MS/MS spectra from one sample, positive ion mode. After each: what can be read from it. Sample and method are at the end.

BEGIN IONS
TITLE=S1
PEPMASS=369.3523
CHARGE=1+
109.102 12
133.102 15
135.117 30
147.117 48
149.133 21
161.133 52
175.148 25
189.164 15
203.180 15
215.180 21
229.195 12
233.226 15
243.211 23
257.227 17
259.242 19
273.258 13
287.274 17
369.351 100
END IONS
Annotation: Ion formula C27H45+; adduct and structure open. Elutes at 10.6 min.
Peak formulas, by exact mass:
  109.102 C8H13+
  133.102 C10H13+
  135.117 C10H15+
  147.117 C11H15+
  149.133 C11H17+
  161.133 C12H17+
  175.148 C13H19+
  189.164 C14H21+
  203.180 C15H23+
  215.180 C16H23+
  229.195 C17H25+
  233.226 C17H29+
  243.211 C18H27+
  257.227 C19H29+
  259.242 C19H31+
  273.258 C20H33+
  287.274 C21H35+
  369.351 C27H45+ (precursor)

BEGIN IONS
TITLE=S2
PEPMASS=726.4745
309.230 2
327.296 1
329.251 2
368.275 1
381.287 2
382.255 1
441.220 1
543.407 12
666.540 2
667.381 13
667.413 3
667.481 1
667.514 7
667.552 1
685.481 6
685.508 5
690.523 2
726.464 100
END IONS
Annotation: Unassigned. Elutes at 3.3 min.

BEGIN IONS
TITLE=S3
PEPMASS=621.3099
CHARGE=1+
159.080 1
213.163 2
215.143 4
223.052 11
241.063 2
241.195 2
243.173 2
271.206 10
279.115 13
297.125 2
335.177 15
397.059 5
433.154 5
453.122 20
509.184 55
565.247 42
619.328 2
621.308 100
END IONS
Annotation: C33H51O7P2+; most likely C33H50O7P2 as [M+H]+. No structure assigned. Elutes at 4.8 min.
Candidates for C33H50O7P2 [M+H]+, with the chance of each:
  30% CC(C)(C)c1ccc(OP2OCC3(CO2)COP(=O)(Oc2ccc(C(C)(C)C)cc2C(C)(C)C)OC3)c(C(C)(C)C)c1
  4% CC(C)(C)c1ccc(OP2(=O)OCC3(CO2)COP(=O)(c2ccc(C(C)(C)C)cc2C(C)(C)C)OC3)c(C(C)(C)C)c1 (in silico)
  66% something else
Peak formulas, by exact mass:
  215.143 C15H19O+
  223.052 C11H12O3P+
  271.206 C19H27O+
  397.059 C17H19O7P2+
  433.154 C19H31O7P2+
  453.122 C21H27O7P2+
  509.184 C25H35O7P2+
  565.247 C29H43O7P2+
  621.308 C33H51O7P2+ (precursor)

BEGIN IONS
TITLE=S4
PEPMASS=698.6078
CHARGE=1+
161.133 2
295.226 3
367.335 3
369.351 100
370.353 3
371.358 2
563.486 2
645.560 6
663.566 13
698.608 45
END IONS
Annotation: C45H80NO4+; most likely C45H76O4 as [M+NH4]+. No structure assigned. Elutes at 8.8 min.
Peak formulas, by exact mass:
  369.351 C27H45+
  645.560 C45H73O2+
  663.566 C45H75O3+
  698.608 C45H80NO4+ (precursor)

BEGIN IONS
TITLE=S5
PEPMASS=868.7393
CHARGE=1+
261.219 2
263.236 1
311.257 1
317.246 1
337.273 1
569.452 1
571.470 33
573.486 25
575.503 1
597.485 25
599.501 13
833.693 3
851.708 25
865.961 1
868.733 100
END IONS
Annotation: Level 3: TG 52:6 | C55H94O6 | [M+NH4]+. Elutes at 9.8 min.
Peak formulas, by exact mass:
  337.273 C21H37O3+
  571.470 C37H63O4+
  573.486 C37H65O4+
  597.485 C39H65O4+
  599.501 C39H67O4+
  851.708 C55H95O6+
  868.733 C55H98NO6+ (precursor)

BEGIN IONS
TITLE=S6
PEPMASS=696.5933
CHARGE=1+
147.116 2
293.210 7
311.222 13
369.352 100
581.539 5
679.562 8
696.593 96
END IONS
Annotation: C45H78NO4+; most likely C45H74O4 as [M+NH4]+. No structure assigned. Class: Steroids and steroid derivatives. Elutes at 9.3 min.
Peak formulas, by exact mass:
  293.210 C18H29O3+
  311.222 C18H31O4+
  369.352 C27H45+
  679.562 C45H75O4+
  696.593 C45H78NO4+ (precursor)

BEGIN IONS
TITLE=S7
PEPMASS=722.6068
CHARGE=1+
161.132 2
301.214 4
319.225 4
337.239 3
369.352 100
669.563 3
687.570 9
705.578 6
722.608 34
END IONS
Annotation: Lipid CE 20:4;O2 (C47H76O4, [M+NH4]+); chains and positions are not fixed. Elutes at 8.8 min.
Peak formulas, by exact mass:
  301.214 C20H29O2+
  369.352 C27H45+
  687.570 C47H75O3+
  705.578 C47H77O4+
  722.608 C47H80NO4+ (precursor)

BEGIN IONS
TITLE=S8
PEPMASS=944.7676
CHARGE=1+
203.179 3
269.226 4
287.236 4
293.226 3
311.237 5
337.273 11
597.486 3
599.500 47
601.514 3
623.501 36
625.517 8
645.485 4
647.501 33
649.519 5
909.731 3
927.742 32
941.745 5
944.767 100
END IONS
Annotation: Level 3: TG 58:10 | C61H98O6 | [M+NH4]+. Elutes at 10.0 min.
Peak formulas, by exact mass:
  203.179 C15H23+
  269.226 C20H29+
  287.236 C20H31O+
  293.226 C22H29+
  311.237 C22H31O+
  337.273 C21H37O3+
  597.486 C39H65O4+
  599.500 C39H67O4+
  601.514 C39H69O4+
  623.501 C41H67O4+
  625.517 C41H69O4+
  645.485 C43H65O4+
  647.501 C43H67O4+
  649.519 C43H69O4+
  909.731 C61H97O5+
  927.742 C61H99O6+
  944.767 C61H102NO6+ (precursor)

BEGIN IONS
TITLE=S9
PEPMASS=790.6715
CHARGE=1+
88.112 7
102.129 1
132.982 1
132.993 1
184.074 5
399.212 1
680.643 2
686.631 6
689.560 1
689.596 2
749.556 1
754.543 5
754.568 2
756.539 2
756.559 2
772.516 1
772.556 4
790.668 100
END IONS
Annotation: Lipid: PC O-37:0 (C45H92NO7P, [M+H]+). Elutes at 9.4 min.
Peak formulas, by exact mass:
  88.112 C5H14N+
  102.129 C6H16N+
  184.074 C5H15NO4P+
  790.668 C45H93NO7P+ (precursor)

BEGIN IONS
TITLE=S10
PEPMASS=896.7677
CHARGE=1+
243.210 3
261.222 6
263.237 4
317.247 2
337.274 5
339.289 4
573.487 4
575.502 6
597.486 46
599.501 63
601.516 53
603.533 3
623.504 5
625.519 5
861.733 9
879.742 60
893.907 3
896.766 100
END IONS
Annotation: Lipid: TG 54:6 (C57H98O6, [M+NH4]+). Elutes at 10.1 min.
Peak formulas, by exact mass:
  243.210 C18H27+
  261.222 C18H29O+
  263.237 C18H31O+
  337.274 C21H37O3+
  339.289 C21H39O3+
  573.487 C37H65O4+
  575.502 C37H67O4+
  597.486 C39H65O4+
  599.501 C39H67O4+
  601.516 C39H69O4+
  603.533 C39H71O4+
  623.504 C41H67O4+
  625.519 C41H69O4+
  861.733 C57H97O5+
  879.742 C57H99O6+
  896.766 C57H102NO6+ (precursor)

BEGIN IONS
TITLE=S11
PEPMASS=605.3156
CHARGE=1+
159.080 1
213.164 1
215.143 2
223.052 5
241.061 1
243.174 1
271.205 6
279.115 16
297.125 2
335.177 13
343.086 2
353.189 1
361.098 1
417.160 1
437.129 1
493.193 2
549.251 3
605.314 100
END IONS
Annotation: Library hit: Bis (2,4-di-tert-butylphenyl) pentaerythritol diphosphite; C33H50O6P2; [M+H]+; CC(C)(C)c1ccc(OP2OCC3(CO2)COP(Oc2ccc(C(C)(C)C)cc2C(C)(C)C)OC3)c(C(C)(C)C)c1. Elutes at 7.5 min.
Peak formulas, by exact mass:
  159.080 C11H11O+
  213.164 C16H21+
  215.143 C15H19O+
  223.052 C11H12O3P+
  243.174 C17H23O+
  271.205 C19H27O+
  279.115 C15H20O3P+
  605.314 C33H51O6P2+ (precursor)

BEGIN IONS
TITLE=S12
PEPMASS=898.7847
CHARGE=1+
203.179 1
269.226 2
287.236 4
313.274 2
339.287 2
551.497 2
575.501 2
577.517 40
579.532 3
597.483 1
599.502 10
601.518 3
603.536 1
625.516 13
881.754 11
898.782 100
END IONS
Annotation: Level 3: TG 54:5 | C57H100O6 | [M+NH4]+. Elutes at 10.5 min.
Peak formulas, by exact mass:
  269.226 C20H29+
  287.236 C20H31O+
  313.274 C19H37O3+
  575.501 C37H67O4+
  577.517 C37H69O4+
  579.532 C37H71O4+
  599.502 C39H67O4+
  601.518 C39H69O4+
  625.516 C41H69O4+
  881.754 C57H101O6+
  898.782 C57H104NO6+ (precursor)

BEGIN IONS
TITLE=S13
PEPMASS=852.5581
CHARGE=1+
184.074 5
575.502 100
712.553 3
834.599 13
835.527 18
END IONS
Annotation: phosphatidylinositol; PI 34:2; C43H79O13P; [M+NH4]+. Elutes at 5.5 min.
Peak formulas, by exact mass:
  575.502 C37H67O4+
  835.527 C43H80O13P+

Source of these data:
Sample origin: Mus musculus
Sample metadata: treatment: high-fat diet plus streptozotocin; material: plasma; time: 16 weeks of age; strain: C57BL/6
Dataset: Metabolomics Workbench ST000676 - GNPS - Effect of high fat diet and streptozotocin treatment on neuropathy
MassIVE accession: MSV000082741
